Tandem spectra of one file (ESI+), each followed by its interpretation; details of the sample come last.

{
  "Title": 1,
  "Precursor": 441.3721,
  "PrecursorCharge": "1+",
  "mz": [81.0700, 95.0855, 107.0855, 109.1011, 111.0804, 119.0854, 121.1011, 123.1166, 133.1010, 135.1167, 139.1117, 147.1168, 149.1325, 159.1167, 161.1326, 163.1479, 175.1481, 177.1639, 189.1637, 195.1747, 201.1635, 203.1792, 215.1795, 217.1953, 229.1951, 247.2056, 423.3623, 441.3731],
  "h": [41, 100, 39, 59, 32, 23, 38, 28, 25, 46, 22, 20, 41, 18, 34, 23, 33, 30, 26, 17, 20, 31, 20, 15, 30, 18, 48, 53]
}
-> Composition C30H49O2+; not identified further. Likely class: Prenol lipids. RT = 7.2 min.
Fragment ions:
m/z 81.0700 C6H9+
m/z 95.0855 C7H11+
m/z 107.0855 C8H11+
m/z 109.1011 C8H13+
m/z 111.0804 C7H11O+
m/z 119.0854 C9H11+
m/z 121.1011 C9H13+
m/z 123.1166 C9H15+
m/z 133.1010 C10H13+
m/z 135.1167 C10H15+
m/z 139.1117 C9H15O+
m/z 147.1168 C11H15+
m/z 149.1325 C11H17+
m/z 159.1167 C12H15+
m/z 161.1326 C12H17+
m/z 163.1479 C12H19+
m/z 175.1481 C13H19+
m/z 177.1639 C13H21+
m/z 189.1637 C14H21+
m/z 195.1747 C13H23O+
m/z 201.1635 C15H21+
m/z 203.1792 C15H23+
m/z 215.1795 C16H23+
m/z 217.1953 C16H25+
m/z 229.1951 C17H25+
m/z 247.2056 C17H27O+
m/z 423.3623 C30H47O+
m/z 441.3731 C30H49O2+ precursor

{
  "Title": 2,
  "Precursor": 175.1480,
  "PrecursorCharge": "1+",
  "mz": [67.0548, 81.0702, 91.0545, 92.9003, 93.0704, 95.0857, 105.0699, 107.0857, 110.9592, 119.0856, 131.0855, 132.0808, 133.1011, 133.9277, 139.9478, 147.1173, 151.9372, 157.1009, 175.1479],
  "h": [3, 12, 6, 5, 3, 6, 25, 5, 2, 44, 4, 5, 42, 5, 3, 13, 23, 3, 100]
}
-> Composition C13H19+; not identified further. May be an in-source fragment. RT = 6.9 min.
Fragment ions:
m/z 67.0548 C5H7+
m/z 81.0702 C6H9+
m/z 91.0545 C7H7+
m/z 93.0704 C7H9+
m/z 95.0857 C7H11+
m/z 105.0699 C8H9+
m/z 107.0857 C8H11+
m/z 119.0856 C9H11+
m/z 131.0855 C10H11+
m/z 133.1011 C10H13+
m/z 147.1173 C11H15+
m/z 175.1479 C13H19+ precursor

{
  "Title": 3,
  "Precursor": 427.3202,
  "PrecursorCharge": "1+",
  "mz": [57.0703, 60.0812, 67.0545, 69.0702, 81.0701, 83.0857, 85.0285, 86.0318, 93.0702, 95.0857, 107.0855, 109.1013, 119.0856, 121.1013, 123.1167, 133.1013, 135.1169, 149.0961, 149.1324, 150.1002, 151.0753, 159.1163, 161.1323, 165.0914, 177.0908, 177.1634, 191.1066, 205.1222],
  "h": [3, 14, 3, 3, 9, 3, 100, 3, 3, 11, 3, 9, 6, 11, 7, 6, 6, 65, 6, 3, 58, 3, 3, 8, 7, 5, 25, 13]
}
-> Composition C28H43O3+; not identified further. Likely class: Prenol lipids. RT = 7.0 min.
Fragment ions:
m/z 81.0701 C6H9+
m/z 85.0285 C4H5O2+
m/z 95.0857 C7H11+
m/z 109.1013 C8H13+
m/z 119.0856 C9H11+
m/z 121.1013 C9H13+
m/z 123.1167 C9H15+
m/z 133.1013 C10H13+
m/z 135.1169 C10H15+
m/z 149.0961 C10H13O+
m/z 149.1324 C11H17+
m/z 151.0753 C9H11O2+
m/z 165.0914 C10H13O2+
m/z 177.0908 C11H13O2+
m/z 177.1634 C13H21+
m/z 191.1066 C12H15O2+
m/z 205.1222 C13H17O2+

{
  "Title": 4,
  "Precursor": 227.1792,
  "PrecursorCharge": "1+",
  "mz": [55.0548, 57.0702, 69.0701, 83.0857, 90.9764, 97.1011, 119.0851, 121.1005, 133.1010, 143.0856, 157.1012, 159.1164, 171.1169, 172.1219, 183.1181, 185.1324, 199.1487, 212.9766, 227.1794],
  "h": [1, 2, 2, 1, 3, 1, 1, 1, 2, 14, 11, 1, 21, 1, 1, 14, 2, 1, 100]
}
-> Composition C17H23+; not identified further. RT = 7.3 min.
Fragment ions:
m/z 55.0548 C4H7+
m/z 57.0702 C4H9+
m/z 69.0701 C5H9+
m/z 83.0857 C6H11+
m/z 97.1011 C7H13+
m/z 119.0851 C9H11+
m/z 121.1005 C9H13+
m/z 133.1010 C10H13+
m/z 143.0856 C11H11+
m/z 157.1012 C12H13+
m/z 159.1164 C12H15+
m/z 171.1169 C13H15+
m/z 185.1324 C14H17+
m/z 199.1487 C15H19+
m/z 227.1794 C17H23+ precursor

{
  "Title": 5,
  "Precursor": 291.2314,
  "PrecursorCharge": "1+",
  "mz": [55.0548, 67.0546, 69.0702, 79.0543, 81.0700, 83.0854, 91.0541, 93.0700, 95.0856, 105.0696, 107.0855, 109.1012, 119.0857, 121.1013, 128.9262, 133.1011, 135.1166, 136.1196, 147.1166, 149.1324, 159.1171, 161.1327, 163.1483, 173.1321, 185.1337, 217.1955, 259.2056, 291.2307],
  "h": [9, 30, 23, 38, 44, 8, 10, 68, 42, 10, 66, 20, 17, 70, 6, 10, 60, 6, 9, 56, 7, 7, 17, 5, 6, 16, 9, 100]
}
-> Composition C19H31O2+; not identified further. Likely class: Fatty Acyls. RT = 7.5 min.
Fragment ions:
m/z 55.0548 C4H7+
m/z 67.0546 C5H7+
m/z 69.0702 C5H9+
m/z 79.0543 C6H7+
m/z 81.0700 C6H9+
m/z 83.0854 C6H11+
m/z 91.0541 C7H7+
m/z 93.0700 C7H9+
m/z 95.0856 C7H11+
m/z 105.0696 C8H9+
m/z 107.0855 C8H11+
m/z 109.1012 C8H13+
m/z 119.0857 C9H11+
m/z 121.1013 C9H13+
m/z 133.1011 C10H13+
m/z 135.1166 C10H15+
m/z 147.1166 C11H15+
m/z 149.1324 C11H17+
m/z 159.1171 C12H15+
m/z 161.1327 C12H17+
m/z 163.1483 C12H19+
m/z 173.1321 C13H17+
m/z 217.1955 C16H25+
m/z 259.2056 C18H27O+
m/z 291.2307 C19H31O2+ precursor

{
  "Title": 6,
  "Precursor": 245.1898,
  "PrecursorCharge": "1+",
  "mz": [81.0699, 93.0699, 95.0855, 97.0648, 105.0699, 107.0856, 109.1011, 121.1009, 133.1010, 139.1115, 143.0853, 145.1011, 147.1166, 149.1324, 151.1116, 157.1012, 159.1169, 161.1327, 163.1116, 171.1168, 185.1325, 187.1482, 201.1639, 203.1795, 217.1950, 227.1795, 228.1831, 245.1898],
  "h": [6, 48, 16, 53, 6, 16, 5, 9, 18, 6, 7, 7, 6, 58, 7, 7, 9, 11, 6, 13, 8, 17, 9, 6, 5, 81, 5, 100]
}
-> Composition C17H25O+; not identified further. RT = 7.3 min.
Fragment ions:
m/z 81.0699 C6H9+
m/z 93.0699 C7H9+
m/z 95.0855 C7H11+
m/z 97.0648 C6H9O+
m/z 105.0699 C8H9+
m/z 107.0856 C8H11+
m/z 109.1011 C8H13+
m/z 121.1009 C9H13+
m/z 133.1010 C10H13+
m/z 139.1115 C9H15O+
m/z 143.0853 C11H11+
m/z 145.1011 C11H13+
m/z 147.1166 C11H15+
m/z 149.1324 C11H17+
m/z 151.1116 C10H15O+
m/z 157.1012 C12H13+
m/z 159.1169 C12H15+
m/z 161.1327 C12H17+
m/z 163.1116 C11H15O+
m/z 171.1168 C13H15+
m/z 185.1325 C14H17+
m/z 187.1482 C14H19+
m/z 201.1639 C15H21+
m/z 203.1795 C15H23+
m/z 217.1950 C16H25+
m/z 227.1795 C17H23+
m/z 245.1898 C17H25O+ precursor

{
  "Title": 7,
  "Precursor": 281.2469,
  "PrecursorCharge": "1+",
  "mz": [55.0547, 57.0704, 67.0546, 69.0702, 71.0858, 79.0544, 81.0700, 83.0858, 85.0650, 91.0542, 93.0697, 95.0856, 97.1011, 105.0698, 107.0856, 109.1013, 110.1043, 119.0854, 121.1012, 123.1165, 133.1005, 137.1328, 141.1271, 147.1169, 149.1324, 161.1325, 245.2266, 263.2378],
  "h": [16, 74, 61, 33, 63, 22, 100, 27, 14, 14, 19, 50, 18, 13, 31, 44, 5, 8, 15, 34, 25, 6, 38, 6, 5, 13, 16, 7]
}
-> Composition C18H33O2+; not identified further. Likely class: Fatty Acyls. RT = 7.1 min.
Fragment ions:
m/z 55.0547 C4H7+
m/z 57.0704 C4H9+
m/z 67.0546 C5H7+
m/z 69.0702 C5H9+
m/z 71.0858 C5H11+
m/z 79.0544 C6H7+
m/z 81.0700 C6H9+
m/z 83.0858 C6H11+
m/z 85.0650 C5H9O+
m/z 91.0542 C7H7+
m/z 93.0697 C7H9+
m/z 95.0856 C7H11+
m/z 97.1011 C7H13+
m/z 105.0698 C8H9+
m/z 107.0856 C8H11+
m/z 109.1013 C8H13+
m/z 119.0854 C9H11+
m/z 121.1012 C9H13+
m/z 123.1165 C9H15+
m/z 133.1005 C10H13+
m/z 137.1328 C10H17+
m/z 141.1271 C9H17O+
m/z 147.1169 C11H15+
m/z 149.1324 C11H17+
m/z 245.2266 C18H29+
m/z 263.2378 C18H31O+

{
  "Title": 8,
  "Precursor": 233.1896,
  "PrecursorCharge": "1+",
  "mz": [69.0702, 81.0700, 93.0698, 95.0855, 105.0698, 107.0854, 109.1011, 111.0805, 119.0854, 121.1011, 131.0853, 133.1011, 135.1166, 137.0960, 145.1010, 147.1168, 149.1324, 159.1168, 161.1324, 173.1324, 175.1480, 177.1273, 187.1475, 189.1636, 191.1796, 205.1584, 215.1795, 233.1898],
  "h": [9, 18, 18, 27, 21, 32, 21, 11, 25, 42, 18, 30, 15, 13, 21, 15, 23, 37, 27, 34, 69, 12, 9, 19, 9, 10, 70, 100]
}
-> Composition C16H25O+; not identified further. RT = 7.1 min.
Fragment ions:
m/z 69.0702 C5H9+
m/z 81.0700 C6H9+
m/z 93.0698 C7H9+
m/z 95.0855 C7H11+
m/z 105.0698 C8H9+
m/z 107.0854 C8H11+
m/z 109.1011 C8H13+
m/z 111.0805 C7H11O+
m/z 119.0854 C9H11+
m/z 121.1011 C9H13+
m/z 131.0853 C10H11+
m/z 133.1011 C10H13+
m/z 135.1166 C10H15+
m/z 137.0960 C9H13O+
m/z 145.1010 C11H13+
m/z 147.1168 C11H15+
m/z 149.1324 C11H17+
m/z 159.1168 C12H15+
m/z 161.1324 C12H17+
m/z 173.1324 C13H17+
m/z 175.1480 C13H19+
m/z 177.1273 C12H17O+
m/z 187.1475 C14H19+
m/z 189.1636 C14H21+
m/z 191.1796 C14H23+
m/z 205.1584 C14H21O+
m/z 215.1795 C16H23+
m/z 233.1898 C16H25O+ precursor

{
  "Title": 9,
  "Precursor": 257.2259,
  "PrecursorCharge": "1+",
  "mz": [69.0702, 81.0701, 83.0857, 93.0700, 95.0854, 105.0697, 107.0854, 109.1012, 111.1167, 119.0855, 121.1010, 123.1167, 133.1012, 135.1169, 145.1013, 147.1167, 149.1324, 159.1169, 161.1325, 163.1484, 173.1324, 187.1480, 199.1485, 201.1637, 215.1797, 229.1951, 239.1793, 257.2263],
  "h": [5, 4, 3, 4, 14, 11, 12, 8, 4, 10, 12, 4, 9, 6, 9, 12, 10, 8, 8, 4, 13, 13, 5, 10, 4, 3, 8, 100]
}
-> Composition C19H29+; not identified further. RT = 7.1 min.
Fragment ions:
m/z 69.0702 C5H9+
m/z 81.0701 C6H9+
m/z 83.0857 C6H11+
m/z 93.0700 C7H9+
m/z 95.0854 C7H11+
m/z 105.0697 C8H9+
m/z 107.0854 C8H11+
m/z 109.1012 C8H13+
m/z 111.1167 C8H15+
m/z 119.0855 C9H11+
m/z 121.1010 C9H13+
m/z 123.1167 C9H15+
m/z 133.1012 C10H13+
m/z 135.1169 C10H15+
m/z 145.1013 C11H13+
m/z 147.1167 C11H15+
m/z 149.1324 C11H17+
m/z 159.1169 C12H15+
m/z 161.1325 C12H17+
m/z 163.1484 C12H19+
m/z 173.1324 C13H17+
m/z 187.1480 C14H19+
m/z 199.1485 C15H19+
m/z 201.1637 C15H21+
m/z 215.1797 C16H23+
m/z 229.1951 C17H25+
m/z 257.2263 C19H29+ precursor

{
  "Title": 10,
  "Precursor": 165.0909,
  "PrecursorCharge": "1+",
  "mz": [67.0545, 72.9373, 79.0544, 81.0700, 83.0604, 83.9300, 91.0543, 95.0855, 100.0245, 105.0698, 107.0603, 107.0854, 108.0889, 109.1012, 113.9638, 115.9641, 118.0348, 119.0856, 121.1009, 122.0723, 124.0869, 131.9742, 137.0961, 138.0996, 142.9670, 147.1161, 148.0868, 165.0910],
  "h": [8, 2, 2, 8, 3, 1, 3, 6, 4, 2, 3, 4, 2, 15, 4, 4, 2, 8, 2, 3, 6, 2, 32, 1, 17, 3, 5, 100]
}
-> Composition C10H13O2+; not identified further. RT = 7.1 min.
Structure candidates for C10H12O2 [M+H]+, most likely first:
Duroquinone, CC1=C(C)C(=O)C(C)=C(C)C1=O (0.36)
CC1=C2CCC(C)C=C2OC1=O (0.04)
other (0.60)
Fragment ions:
m/z 67.0545 C5H7+
m/z 79.0544 C6H7+
m/z 81.0700 C6H9+
m/z 91.0543 C7H7+
m/z 95.0855 C7H11+
m/z 105.0698 C8H9+
m/z 107.0854 C8H11+
m/z 109.1012 C8H13+
m/z 119.0856 C9H11+
m/z 121.1009 C9H13+
m/z 122.0723 C8H10O+•
m/z 137.0961 C9H13O+
m/z 165.0910 C10H13O2+ precursor

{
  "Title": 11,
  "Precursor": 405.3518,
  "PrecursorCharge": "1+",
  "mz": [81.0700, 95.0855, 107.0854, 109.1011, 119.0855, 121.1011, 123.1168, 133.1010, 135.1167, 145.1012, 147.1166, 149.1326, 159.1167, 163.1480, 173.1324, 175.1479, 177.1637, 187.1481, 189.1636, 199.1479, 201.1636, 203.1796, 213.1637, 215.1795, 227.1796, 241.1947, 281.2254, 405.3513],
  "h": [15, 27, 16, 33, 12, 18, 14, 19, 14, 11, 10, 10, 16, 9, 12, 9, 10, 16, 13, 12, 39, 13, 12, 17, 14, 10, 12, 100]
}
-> Composition C30H45+; not identified further. RT = 7.1 min.
Fragment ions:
m/z 81.0700 C6H9+
m/z 95.0855 C7H11+
m/z 107.0854 C8H11+
m/z 109.1011 C8H13+
m/z 119.0855 C9H11+
m/z 121.1011 C9H13+
m/z 123.1168 C9H15+
m/z 133.1010 C10H13+
m/z 135.1167 C10H15+
m/z 145.1012 C11H13+
m/z 147.1166 C11H15+
m/z 149.1326 C11H17+
m/z 159.1167 C12H15+
m/z 163.1480 C12H19+
m/z 173.1324 C13H17+
m/z 175.1479 C13H19+
m/z 177.1637 C13H21+
m/z 187.1481 C14H19+
m/z 189.1636 C14H21+
m/z 199.1479 C15H19+
m/z 201.1636 C15H21+
m/z 203.1796 C15H23+
m/z 213.1637 C16H21+
m/z 215.1795 C16H23+
m/z 227.1796 C17H23+
m/z 241.1947 C18H25+
m/z 281.2254 C21H29+
m/z 405.3513 C30H45+ precursor

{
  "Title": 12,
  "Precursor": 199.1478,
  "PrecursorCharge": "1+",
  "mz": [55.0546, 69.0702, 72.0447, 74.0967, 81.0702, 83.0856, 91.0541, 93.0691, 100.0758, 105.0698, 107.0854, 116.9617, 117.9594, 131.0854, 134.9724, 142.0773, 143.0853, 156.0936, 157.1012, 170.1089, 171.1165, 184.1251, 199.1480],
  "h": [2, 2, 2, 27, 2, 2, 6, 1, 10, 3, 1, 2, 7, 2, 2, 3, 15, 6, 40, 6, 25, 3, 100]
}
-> Composition C15H19+; not identified further. RT = 7.0 min.
Fragment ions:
m/z 69.0702 C5H9+
m/z 81.0702 C6H9+
m/z 83.0856 C6H11+
m/z 91.0541 C7H7+
m/z 105.0698 C8H9+
m/z 131.0854 C10H11+
m/z 143.0853 C11H11+
m/z 156.0936 C12H12+•
m/z 157.1012 C12H13+
m/z 170.1089 C13H14+•
m/z 171.1165 C13H15+
m/z 199.1480 C15H19+ precursor

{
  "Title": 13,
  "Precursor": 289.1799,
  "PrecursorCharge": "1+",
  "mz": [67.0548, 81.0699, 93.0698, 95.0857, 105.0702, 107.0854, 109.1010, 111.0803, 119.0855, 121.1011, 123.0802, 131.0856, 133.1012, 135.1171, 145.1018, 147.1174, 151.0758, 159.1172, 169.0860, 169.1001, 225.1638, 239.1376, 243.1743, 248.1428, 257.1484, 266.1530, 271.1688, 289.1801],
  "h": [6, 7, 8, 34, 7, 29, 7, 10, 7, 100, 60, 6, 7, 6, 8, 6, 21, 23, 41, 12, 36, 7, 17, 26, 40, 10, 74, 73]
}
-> Best ion formula, uncertain: C18H25O3+. RT = 7.0 min.
Fragment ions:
m/z 67.0548 C5H7+
m/z 81.0699 C6H9+
m/z 93.0698 C7H9+
m/z 95.0857 C7H11+
m/z 105.0702 C8H9+
m/z 107.0854 C8H11+
m/z 109.1010 C8H13+
m/z 111.0803 C7H11O+
m/z 119.0855 C9H11+
m/z 121.1011 C9H13+
m/z 123.0802 C8H11O+
m/z 131.0856 C10H11+
m/z 133.1012 C10H13+
m/z 135.1171 C10H15+
m/z 145.1018 C11H13+
m/z 147.1174 C11H15+
m/z 151.0758 C9H11O2+
m/z 159.1172 C12H15+
m/z 169.0860 C9H13O3+
m/z 225.1638 C17H21+
m/z 243.1743 C17H23O+
m/z 271.1688 C18H23O2+
m/z 289.1801 C18H25O3+ precursor

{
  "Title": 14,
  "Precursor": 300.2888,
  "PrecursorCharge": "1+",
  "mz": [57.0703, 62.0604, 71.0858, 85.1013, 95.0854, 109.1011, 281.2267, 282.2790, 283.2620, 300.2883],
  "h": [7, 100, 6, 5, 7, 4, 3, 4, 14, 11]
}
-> Palmitoylethanolamide, C18H37NO2, [M+H]+, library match (level 2). SMILES CCCCCCCCCCCCCCCC(=O)NCCO Chain, branch and double-bond positions are not determined. (Organic acids and derivatives > Carboximidic acids and derivatives). RT = 7.3 min.
Fragment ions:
m/z 57.0703 C4H9+
m/z 62.0604 C2H8NO+
m/z 71.0858 C5H11+
m/z 85.1013 C6H13+
m/z 95.0854 C7H11+
m/z 109.1011 C8H13+
m/z 282.2790 C18H36NO+
m/z 283.2620 C18H35O2+
m/z 300.2883 C18H38NO2+ precursor

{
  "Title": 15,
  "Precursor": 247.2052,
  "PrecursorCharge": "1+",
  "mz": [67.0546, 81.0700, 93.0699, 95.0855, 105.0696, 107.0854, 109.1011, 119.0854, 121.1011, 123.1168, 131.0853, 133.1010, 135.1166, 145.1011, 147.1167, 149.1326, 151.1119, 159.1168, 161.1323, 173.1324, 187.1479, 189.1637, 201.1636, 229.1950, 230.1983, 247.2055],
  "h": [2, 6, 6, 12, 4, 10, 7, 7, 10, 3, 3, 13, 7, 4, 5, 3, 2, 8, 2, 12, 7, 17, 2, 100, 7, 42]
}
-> Composition C17H27O+; not identified further. RT = 7.1 min.
Fragment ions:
m/z 81.0700 C6H9+
m/z 93.0699 C7H9+
m/z 95.0855 C7H11+
m/z 105.0696 C8H9+
m/z 107.0854 C8H11+
m/z 109.1011 C8H13+
m/z 119.0854 C9H11+
m/z 121.1011 C9H13+
m/z 133.1010 C10H13+
m/z 135.1166 C10H15+
m/z 145.1011 C11H13+
m/z 147.1167 C11H15+
m/z 159.1168 C12H15+
m/z 173.1324 C13H17+
m/z 187.1479 C14H19+
m/z 189.1637 C14H21+
m/z 229.1950 C17H25+
m/z 247.2055 C17H27O+ precursor

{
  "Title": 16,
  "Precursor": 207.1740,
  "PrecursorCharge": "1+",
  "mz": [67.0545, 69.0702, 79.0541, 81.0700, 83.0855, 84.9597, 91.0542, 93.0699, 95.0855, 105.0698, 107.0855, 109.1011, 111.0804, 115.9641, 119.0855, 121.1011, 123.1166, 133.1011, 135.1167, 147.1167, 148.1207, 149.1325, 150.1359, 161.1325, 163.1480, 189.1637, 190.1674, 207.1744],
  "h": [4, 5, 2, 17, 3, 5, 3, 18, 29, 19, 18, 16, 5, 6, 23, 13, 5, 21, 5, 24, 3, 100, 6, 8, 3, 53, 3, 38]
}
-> Composition C14H23O+; not identified further. RT = 7.1 min.
Structure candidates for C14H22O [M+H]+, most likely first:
alpha-Irone, CC(=O)C=CC1C(C)=CCC(C)C1(C)C (0.10)
other (0.90)
Fragment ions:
m/z 69.0702 C5H9+
m/z 81.0700 C6H9+
m/z 93.0699 C7H9+
m/z 95.0855 C7H11+
m/z 105.0698 C8H9+
m/z 107.0855 C8H11+
m/z 109.1011 C8H13+
m/z 111.0804 C7H11O+
m/z 119.0855 C9H11+
m/z 121.1011 C9H13+
m/z 123.1166 C9H15+
m/z 133.1011 C10H13+
m/z 135.1167 C10H15+
m/z 147.1167 C11H15+
m/z 149.1325 C11H17+
m/z 161.1325 C12H17+
m/z 189.1637 C14H21+
m/z 207.1744 C14H23O+ precursor

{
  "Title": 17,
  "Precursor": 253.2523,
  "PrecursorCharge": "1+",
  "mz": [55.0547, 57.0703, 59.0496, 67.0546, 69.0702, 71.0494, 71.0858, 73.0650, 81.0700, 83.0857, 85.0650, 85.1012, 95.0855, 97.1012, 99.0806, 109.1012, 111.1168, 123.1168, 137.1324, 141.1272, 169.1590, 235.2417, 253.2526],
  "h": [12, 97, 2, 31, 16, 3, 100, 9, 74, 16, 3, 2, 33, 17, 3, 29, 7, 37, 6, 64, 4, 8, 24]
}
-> Composition C17H33O+; not identified further. Likely class: Fatty Acyls. RT = 7.2 min.
Fragment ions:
m/z 55.0547 C4H7+
m/z 57.0703 C4H9+
m/z 67.0546 C5H7+
m/z 69.0702 C5H9+
m/z 71.0858 C5H11+
m/z 73.0650 C4H9O+
m/z 81.0700 C6H9+
m/z 83.0857 C6H11+
m/z 95.0855 C7H11+
m/z 97.1012 C7H13+
m/z 109.1012 C8H13+
m/z 111.1168 C8H15+
m/z 123.1168 C9H15+
m/z 137.1324 C10H17+
m/z 141.1272 C9H17O+
m/z 235.2417 C17H31+
m/z 253.2526 C17H33O+ precursor

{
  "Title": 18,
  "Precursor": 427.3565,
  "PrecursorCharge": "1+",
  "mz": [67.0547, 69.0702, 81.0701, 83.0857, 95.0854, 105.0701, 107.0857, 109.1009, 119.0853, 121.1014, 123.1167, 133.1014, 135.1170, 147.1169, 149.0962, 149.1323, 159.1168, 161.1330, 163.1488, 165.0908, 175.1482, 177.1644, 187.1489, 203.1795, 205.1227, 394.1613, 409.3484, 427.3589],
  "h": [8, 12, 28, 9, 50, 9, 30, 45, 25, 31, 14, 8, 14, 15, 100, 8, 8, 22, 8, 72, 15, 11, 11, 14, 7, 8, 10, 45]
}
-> Composition C29H47O2+; not identified further. RT = 7.1 min.
Fragment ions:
m/z 67.0547 C5H7+
m/z 69.0702 C5H9+
m/z 81.0701 C6H9+
m/z 83.0857 C6H11+
m/z 95.0854 C7H11+
m/z 105.0701 C8H9+
m/z 107.0857 C8H11+
m/z 109.1009 C8H13+
m/z 119.0853 C9H11+
m/z 121.1014 C9H13+
m/z 123.1167 C9H15+
m/z 133.1014 C10H13+
m/z 135.1170 C10H15+
m/z 147.1169 C11H15+
m/z 149.0962 C10H13O+
m/z 149.1323 C11H17+
m/z 159.1168 C12H15+
m/z 161.1330 C12H17+
m/z 163.1488 C12H19+
m/z 165.0908 C10H13O2+
m/z 175.1482 C13H19+
m/z 177.1644 C13H21+
m/z 187.1489 C14H19+
m/z 203.1795 C15H23+
m/z 205.1227 C13H17O2+
m/z 427.3589 C29H47O2+ precursor

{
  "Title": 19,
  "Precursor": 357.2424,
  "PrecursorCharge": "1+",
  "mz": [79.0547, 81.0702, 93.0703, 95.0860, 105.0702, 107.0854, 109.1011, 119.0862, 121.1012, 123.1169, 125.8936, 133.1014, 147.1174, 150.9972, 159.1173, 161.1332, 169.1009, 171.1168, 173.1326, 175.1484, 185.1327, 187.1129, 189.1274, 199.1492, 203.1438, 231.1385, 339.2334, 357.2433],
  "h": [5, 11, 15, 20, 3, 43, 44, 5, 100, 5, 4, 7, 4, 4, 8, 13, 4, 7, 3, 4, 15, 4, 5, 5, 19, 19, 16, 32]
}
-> Composition C23H33O3+; not identified further. RT = 7.1 min.
Fragment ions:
m/z 79.0547 C6H7+
m/z 81.0702 C6H9+
m/z 93.0703 C7H9+
m/z 95.0860 C7H11+
m/z 107.0854 C8H11+
m/z 109.1011 C8H13+
m/z 119.0862 C9H11+
m/z 121.1012 C9H13+
m/z 123.1169 C9H15+
m/z 133.1014 C10H13+
m/z 147.1174 C11H15+
m/z 159.1173 C12H15+
m/z 161.1332 C12H17+
m/z 169.1009 C13H13+
m/z 171.1168 C13H15+
m/z 185.1327 C14H17+
m/z 189.1274 C13H17O+
m/z 203.1438 C14H19O+
m/z 231.1385 C15H19O2+
m/z 357.2433 C23H33O3+ precursor

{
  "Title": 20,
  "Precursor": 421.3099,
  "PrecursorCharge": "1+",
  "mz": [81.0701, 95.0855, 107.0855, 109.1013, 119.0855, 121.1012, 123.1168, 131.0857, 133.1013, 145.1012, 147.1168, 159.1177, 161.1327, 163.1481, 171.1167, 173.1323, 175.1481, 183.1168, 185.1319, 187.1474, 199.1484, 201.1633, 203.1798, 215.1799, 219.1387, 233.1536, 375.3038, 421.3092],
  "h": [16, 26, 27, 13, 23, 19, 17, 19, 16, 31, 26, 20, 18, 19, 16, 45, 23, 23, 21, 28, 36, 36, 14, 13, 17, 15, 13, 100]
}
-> Composition C29H41O2+; not identified further. RT = 7.1 min.
Fragment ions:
m/z 81.0701 C6H9+
m/z 95.0855 C7H11+
m/z 107.0855 C8H11+
m/z 109.1013 C8H13+
m/z 119.0855 C9H11+
m/z 121.1012 C9H13+
m/z 123.1168 C9H15+
m/z 131.0857 C10H11+
m/z 133.1013 C10H13+
m/z 145.1012 C11H13+
m/z 147.1168 C11H15+
m/z 159.1177 C12H15+
m/z 161.1327 C12H17+
m/z 163.1481 C12H19+
m/z 171.1167 C13H15+
m/z 173.1323 C13H17+
m/z 175.1481 C13H19+
m/z 183.1168 C14H15+
m/z 185.1319 C14H17+
m/z 187.1474 C14H19+
m/z 199.1484 C15H19+
m/z 201.1633 C15H21+
m/z 203.1798 C15H23+
m/z 215.1799 C16H23+
m/z 219.1387 C14H19O2+
m/z 233.1536 C15H21O2+
m/z 375.3038 C28H39+
m/z 421.3092 C29H41O2+ precursor

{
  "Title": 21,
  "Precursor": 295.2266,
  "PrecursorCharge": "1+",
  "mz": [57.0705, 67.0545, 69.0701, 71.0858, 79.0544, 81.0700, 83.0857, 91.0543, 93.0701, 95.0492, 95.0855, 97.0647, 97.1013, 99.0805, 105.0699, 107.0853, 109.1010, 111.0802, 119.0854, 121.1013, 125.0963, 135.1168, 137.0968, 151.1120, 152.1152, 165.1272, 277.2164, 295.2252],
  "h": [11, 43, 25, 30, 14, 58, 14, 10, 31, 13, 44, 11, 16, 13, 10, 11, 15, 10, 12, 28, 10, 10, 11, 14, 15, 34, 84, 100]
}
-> Composition C18H31O3+; not identified further. RT = 7.0 min.
Fragment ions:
m/z 57.0705 C4H9+
m/z 67.0545 C5H7+
m/z 69.0701 C5H9+
m/z 71.0858 C5H11+
m/z 79.0544 C6H7+
m/z 81.0700 C6H9+
m/z 83.0857 C6H11+
m/z 91.0543 C7H7+
m/z 93.0701 C7H9+
m/z 95.0492 C6H7O+
m/z 95.0855 C7H11+
m/z 97.0647 C6H9O+
m/z 97.1013 C7H13+
m/z 99.0805 C6H11O+
m/z 105.0699 C8H9+
m/z 107.0853 C8H11+
m/z 109.1010 C8H13+
m/z 111.0802 C7H11O+
m/z 119.0854 C9H11+
m/z 121.1013 C9H13+
m/z 125.0963 C8H13O+
m/z 135.1168 C10H15+
m/z 137.0968 C9H13O+
m/z 151.1120 C10H15O+
m/z 165.1272 C11H17O+
m/z 277.2164 C18H29O2+
m/z 295.2252 C18H31O3+ precursor

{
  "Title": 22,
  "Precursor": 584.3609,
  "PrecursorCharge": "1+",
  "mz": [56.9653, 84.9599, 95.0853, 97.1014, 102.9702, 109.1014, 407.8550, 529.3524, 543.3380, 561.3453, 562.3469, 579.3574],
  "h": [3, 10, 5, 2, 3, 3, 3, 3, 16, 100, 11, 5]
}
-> No confident match or formula. RT = 7.1 min

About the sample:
Species: Mus musculus
Mass spectrometer: Q Exactive
Extract: methanol-water (1:1)
Treatment: BBS (control)
Strain: C57BL/6N
Time: pre sleep deprivation
Sleep: ad libitum
Method: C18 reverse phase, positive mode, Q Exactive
Material: stool
Latitude and longitude as deposited: 42.06 N, 87.67 W
Dataset: ONR Primary - Stool
Repository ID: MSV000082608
